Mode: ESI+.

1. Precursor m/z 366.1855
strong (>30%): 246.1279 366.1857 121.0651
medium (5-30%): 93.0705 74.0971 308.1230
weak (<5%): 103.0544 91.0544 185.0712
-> Ion formula probably C26H24NO+. (p = 0.57). Retention 215 s.

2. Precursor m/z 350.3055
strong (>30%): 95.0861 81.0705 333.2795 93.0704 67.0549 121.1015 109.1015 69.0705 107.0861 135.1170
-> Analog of rosiptor (C=C1CCC2C(CN)C(C3(C)CCC(O)CC3CO)CCC12C); mass difference +28.0313, +C2H4. That gives C22H39NO2 ([M+H]+). The link is tentative. Retention 294 s.

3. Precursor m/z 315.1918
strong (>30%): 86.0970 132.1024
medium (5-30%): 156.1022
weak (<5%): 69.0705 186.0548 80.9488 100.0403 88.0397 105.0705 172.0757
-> Ion C15H27N2O5+, likely [M+H]+ of C15H26N2O5; structure open. Class: Carboxylic acids and derivatives. (p = 0.98). Retention 186 s.

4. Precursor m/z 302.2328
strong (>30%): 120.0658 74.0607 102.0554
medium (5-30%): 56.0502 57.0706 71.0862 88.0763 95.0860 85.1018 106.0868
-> Ion C16H32NO4+, likely [M+H]+ of C16H31NO4; structure open. (p = 0.99). Retention 284 s.
Ranked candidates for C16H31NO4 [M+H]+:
- 2-[dodecanoyl(2-hydroxyethyl)amino]acetic acid, CCCCCCCCCCCC(=O)N(CCO)CC(=O)O 0.39
- Thr-C12:0, CCCCCCCCCCCC(=O)NC(C(=O)O)C(C)O 0.09
- something else 0.52

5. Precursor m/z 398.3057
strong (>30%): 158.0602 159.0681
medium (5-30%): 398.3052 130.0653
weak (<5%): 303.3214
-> Ion formula probably C26H40NO2+. (p = 0.60). Retention 357 s.
Ranked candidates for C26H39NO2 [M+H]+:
- CCCCCCCCCCCCCCCC(=O)OCc1ccc2cccnc2c1 (in silico) 0.05
- quinolin-4-ylmethyl hexadecanoate, CCCCCCCCCCCCCCCC(=O)OCc1ccnc2ccccc12 0.05
- something else 0.90

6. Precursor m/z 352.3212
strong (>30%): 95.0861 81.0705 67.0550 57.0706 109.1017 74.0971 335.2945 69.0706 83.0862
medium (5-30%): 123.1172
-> The ion is C22H42NO2+. (p = 1.00). Retention 287 s.

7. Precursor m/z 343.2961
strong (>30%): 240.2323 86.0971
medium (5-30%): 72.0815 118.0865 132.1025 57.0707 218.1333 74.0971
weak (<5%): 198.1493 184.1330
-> The ion is C19H39N2O3+. (p = 1.00). Retention 237 s.

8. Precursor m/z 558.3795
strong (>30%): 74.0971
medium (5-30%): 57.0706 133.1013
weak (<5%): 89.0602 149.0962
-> Formula only (level 4): ion C33H52NO6+; adduct uncertain. Retention 318 s.

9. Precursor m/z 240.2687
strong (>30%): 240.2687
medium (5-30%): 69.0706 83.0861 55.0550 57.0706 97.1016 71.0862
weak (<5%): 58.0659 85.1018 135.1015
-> Ion C16H34N+, likely [M+H]+ of C16H33N; structure open. (p = 0.91). Retention 321 s.
Ranked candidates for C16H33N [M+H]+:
- 2-decyl-6-methylpiperidine, CCCCCCCCCCC1CCCC(C)N1 0.36
- hexadec-7-en-1-amine, CCCCCCCCC=CCCCCCCN 0.09
- something else 0.55

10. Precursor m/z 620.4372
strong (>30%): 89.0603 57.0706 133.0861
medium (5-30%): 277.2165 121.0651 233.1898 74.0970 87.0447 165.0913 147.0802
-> The ion is C32H62NO10+. (p = 1.00). Retention 303 s.

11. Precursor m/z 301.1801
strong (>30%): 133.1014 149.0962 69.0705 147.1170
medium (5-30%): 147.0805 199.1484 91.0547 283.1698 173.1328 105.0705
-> The ion is C19H25O3+. (p = 1.00). Retention 317 s.

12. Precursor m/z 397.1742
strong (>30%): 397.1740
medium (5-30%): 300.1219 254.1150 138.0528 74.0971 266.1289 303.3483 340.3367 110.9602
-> Ion C20H26N2NaO5+, likely [M+Na]+ of C20H26N2O5; structure open. Class: Carboxylic acids and derivatives. (p = 0.96). Retention 234 s.
Ranked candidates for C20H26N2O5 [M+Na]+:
- CC(C)CC(=O)C(=O)NC(Cc1ccccc1)C(=O)N1CCCC1C(=O)O (in silico) 0.07
- CCC(C)C(=O)C(=O)NC(Cc1ccccc1)C(=O)N1CCCC1C(=O)O (in silico) 0.06
- something else 0.87

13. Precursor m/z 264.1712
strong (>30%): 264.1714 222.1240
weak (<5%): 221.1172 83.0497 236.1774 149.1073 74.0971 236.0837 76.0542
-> The ion is C14H22N3O2+. (p = 0.99). Retention 186 s.

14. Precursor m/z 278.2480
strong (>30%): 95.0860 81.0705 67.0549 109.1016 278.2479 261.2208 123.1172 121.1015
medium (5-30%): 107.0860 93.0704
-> The ion is C18H32NO+. Class: Fatty Acyls. (p = 0.98). Retention 315 s.

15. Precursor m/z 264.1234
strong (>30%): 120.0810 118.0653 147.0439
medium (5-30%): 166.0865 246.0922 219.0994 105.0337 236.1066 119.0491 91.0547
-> Ion C14H18NO4+, likely [M+H]+ of C14H17NO4; structure open. (p = 0.94). Retention 212 s.
Ranked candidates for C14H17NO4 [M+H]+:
- 2-(2-oxopentanoylamino)-3-phenylpropanoic acid, CCCC(=O)C(=O)NC(Cc1ccccc1)C(=O)O 0.06
- CC(C)C(=O)C(=O)NC(Cc1ccccc1)C(=O)O (in silico) 0.05
- 2-(4-oxopentanoylamino)-3-phenylpropanoic acid, CC(=O)CCC(=O)NC(Cc1ccccc1)C(=O)O 0.04
- something else 0.85

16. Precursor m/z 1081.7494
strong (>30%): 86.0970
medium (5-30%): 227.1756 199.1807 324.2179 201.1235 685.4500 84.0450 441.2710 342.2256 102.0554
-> Ion C55H101N8O13+, likely [M+NH4]+ of C55H97N7O13; structure open. Class: Peptidomimetics. (p = 0.94). Retention 328 s.

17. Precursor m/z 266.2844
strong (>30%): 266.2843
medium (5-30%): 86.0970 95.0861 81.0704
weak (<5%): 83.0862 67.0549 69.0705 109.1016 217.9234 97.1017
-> The ion is C18H36N+. (p = 1.00). Retention 283 s.

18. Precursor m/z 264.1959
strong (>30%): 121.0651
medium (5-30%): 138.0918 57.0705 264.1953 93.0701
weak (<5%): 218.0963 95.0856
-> The ion is C16H26NO2+. Class: Phenols. (p = 1.00). Retention 246 s.

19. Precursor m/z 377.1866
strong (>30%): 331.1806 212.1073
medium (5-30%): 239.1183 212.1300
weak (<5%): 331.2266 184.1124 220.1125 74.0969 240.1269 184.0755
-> Ion C23H25N2O3+, likely [M+H]+ of C23H24N2O3; structure open. (p = 0.85). Retention 275 s.

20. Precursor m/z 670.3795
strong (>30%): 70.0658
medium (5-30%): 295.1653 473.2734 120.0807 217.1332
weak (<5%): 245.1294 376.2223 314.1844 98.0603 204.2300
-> Ion C35H52N5O8+, likely [M+H]+ of C35H51N5O8; structure open. Class: Polypeptides. (p = 0.99). Retention 262 s.

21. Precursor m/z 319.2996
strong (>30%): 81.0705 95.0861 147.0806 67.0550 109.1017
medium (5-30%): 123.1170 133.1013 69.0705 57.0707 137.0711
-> The ion is C22H39O+. Class: Fatty Acyls. (p = 1.00). Retention 324 s.

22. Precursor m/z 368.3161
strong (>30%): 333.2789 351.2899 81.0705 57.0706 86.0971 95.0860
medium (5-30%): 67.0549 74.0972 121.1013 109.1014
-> The ion is C22H42NO3+. (p = 1.00). Retention 299 s.

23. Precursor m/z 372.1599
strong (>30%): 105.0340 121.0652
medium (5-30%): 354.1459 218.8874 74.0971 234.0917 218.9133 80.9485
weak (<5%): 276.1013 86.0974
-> The ion is C24H22NO3+. (p = 0.90). Retention 250 s.

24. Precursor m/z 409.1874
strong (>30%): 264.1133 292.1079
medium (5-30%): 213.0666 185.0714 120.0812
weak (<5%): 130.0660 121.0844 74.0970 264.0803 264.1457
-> Ion C22H25N4O4+, likely [M+H]+ of C22H24N4O4; structure open. Class: Carboxylic acids and derivatives. (p = 0.99). Retention 190 s.

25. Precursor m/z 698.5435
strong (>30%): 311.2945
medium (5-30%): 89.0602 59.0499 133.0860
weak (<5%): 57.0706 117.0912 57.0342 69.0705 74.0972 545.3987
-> Ion C36H76NO11+, likely [M+NH4]+ of C36H72O11; structure open. Class: Fatty Acyls. (p = 0.95). Retention 350 s.
Ranked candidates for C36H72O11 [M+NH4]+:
- CCCCCCCCCCCCCCCCCC(=O)OCCOCCOCCOCCOCCOCCOCCOCCOCCO 0.49
- something else 0.51

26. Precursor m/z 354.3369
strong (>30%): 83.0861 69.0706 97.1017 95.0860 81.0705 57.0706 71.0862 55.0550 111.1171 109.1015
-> The ion is C22H44NO2+. (p = 1.00). Retention 335 s.

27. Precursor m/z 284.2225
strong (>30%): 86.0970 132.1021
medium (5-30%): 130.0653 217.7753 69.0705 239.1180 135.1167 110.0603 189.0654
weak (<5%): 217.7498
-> The ion is C16H30NO3+. Class: Carboxylic acids and derivatives. (p = 1.00). Retention 197 s.

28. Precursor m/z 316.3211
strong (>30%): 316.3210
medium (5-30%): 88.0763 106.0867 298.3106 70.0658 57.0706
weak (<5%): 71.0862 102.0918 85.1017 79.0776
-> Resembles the [M+H]+ spectrum of Lauryldiethanolamine (CCCCCCCCCCCCN(CCO)CCO, m/z 274.2741); the precursor differs by +C3H6. That gives C19H41NO2 ([M+H]+). Most simply C3H6 more (longer chain), position undetermined. The scaffold is a hypothesis. Retention 296 s.

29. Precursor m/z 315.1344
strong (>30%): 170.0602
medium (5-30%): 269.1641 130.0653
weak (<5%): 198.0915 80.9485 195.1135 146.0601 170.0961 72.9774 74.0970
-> Ion C17H19N2O4+; neutral C17H18N2O4, RDBE 10; structure open. Retention 218 s.

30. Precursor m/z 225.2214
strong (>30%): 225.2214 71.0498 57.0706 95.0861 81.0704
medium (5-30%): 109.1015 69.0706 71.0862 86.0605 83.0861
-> The ion is C15H29O+. (p = 0.98). Retention 315 s.

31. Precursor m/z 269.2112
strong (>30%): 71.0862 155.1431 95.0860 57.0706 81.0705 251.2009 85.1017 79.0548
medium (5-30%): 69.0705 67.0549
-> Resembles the [M+H-H2O]+ spectrum of 8-hydroxy-8-(3-octyloxiran-2-yl)octanoic acid (CCCCCCCCC1OC1C(O)CCCCCCC(=O)O, m/z 297.2424); the precursor differs by -C2H4. That gives C16H29O3+. The scaffold is a hypothesis. Retention 309 s.

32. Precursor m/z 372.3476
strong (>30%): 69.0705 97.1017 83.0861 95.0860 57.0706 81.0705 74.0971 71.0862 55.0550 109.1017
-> The ion is C22H46NO3+. (p = 0.99). Retention 305 s.

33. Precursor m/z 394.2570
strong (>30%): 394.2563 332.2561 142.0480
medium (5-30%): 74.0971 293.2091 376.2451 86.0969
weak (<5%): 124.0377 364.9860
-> Ion C20H37NNaO5+, likely [M+Na]+ of C20H37NO5; structure open. (p = 0.97). Retention 278 s.

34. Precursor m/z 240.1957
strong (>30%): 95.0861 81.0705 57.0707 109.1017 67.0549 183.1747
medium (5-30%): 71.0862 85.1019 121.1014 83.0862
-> Ion C14H26NO2+, likely [M+NH4]+ of C14H22O2; structure open. (p = 0.91). Retention 236 s.

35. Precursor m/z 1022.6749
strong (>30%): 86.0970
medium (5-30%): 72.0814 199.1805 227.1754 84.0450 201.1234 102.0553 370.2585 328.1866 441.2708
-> Ion C52H92N7O13+, likely [M+H]+ of C52H91N7O13; structure open. Class: Peptidomimetics. (p = 0.99). Retention 338 s.
Ranked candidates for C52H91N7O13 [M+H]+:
- CC(C)CCCCCCCCCC1CC(=O)NC(CCC(=O)O)C(=O)NC(CC(C)C)C(=O)NC(CC(C)C)C(=O)NC(C(C)C)C(=O)NC(CC(=O)O)C(=O)NC(CC(C)C)C(=O)NC(C(C)C)C(=O)O1 0.44
- CCC(C)CCCCCCCCC1CC(=O)NC(CCC(=O)O)C(=O)NC(CC(C)C)C(=O)NC(CC(C)C)C(=O)NC(C(C)C)C(=O)NC(CC(=O)O)C(=O)NC(CC(C)C)C(=O)NC(C(C)C)C(=O)O1 0.12
- CCCCCCCCCCCCCC1OC(=O)C(CC(C)C)NC(=O)C(CC(C)C)NC(=O)C(CC(=O)O)NC(=O)C(C(C)C)NC(=O)C(CC(C)C)NC(=O)C(C(C)C)NC(=O)C(CCC(=O)O)NC1=O 0.04
- something else 0.40

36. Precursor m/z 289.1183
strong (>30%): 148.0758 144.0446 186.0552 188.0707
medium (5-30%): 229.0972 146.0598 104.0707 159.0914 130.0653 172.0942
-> Ion C15H17N2O4+, likely [M+H]+ of C15H16N2O4; structure open. (p = 0.98). Retention 184 s.

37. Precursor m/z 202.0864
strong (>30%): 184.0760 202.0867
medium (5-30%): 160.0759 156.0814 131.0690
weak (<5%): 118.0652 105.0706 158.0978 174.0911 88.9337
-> Ion C12H12NO2+; neutral C12H11NO2, RDBE 8; structure open. Retention 177 s.

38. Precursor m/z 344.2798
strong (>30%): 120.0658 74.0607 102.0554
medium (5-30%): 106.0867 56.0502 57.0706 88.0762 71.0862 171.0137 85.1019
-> The ion is C19H38NO4+. Class: Carboxylic acids and derivatives. (p = 1.00). Retention 311 s.

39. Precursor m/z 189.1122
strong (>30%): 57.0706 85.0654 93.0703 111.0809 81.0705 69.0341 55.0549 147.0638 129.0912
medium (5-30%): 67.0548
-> The ion is C9H17O4+. (p = 0.99). Retention 261 s.

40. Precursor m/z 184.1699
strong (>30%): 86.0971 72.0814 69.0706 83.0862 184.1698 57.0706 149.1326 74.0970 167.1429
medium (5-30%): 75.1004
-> The ion is C11H22NO+. (p = 0.99). Retention 205 s.
Ranked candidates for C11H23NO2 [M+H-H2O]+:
- 3-hydroxyundecanamide, CCCCCCCCC(O)CC(N)=O 0.23
- something else 0.77

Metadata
Sample origin: Bacillus subtilis
Sample: treatment: untreated control
Study: ChemProp2-Xenobiotic Metabolism
